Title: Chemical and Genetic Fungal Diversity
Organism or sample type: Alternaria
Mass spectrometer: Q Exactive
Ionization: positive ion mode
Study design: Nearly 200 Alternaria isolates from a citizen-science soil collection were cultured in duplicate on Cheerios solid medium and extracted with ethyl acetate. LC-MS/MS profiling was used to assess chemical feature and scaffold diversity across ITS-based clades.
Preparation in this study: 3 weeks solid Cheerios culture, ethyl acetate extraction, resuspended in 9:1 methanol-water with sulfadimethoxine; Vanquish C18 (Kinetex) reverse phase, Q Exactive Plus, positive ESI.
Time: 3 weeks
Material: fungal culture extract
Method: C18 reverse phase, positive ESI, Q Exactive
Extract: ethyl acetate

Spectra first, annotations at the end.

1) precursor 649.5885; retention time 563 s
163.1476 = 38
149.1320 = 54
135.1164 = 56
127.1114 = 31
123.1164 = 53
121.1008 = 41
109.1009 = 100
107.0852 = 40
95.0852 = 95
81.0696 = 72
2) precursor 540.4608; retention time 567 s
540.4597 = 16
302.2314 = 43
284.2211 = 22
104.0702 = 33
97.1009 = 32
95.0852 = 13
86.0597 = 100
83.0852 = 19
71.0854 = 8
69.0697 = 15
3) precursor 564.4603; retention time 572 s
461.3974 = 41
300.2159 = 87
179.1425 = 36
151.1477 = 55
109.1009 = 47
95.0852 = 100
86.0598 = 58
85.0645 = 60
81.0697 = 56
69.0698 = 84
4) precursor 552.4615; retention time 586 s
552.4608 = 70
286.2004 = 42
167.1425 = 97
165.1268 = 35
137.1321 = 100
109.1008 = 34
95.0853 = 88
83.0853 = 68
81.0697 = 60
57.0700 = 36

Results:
1 (649.5885): Tentative composition C45H77O2+.
2 (540.4608): Tentative composition C32H62NO5+. Estimated probability 0.86.
3 (564.4603): The ion is C34H62NO5+.
4 (552.4615): Tentative composition C33H62NO5+. Estimated probability 0.59.
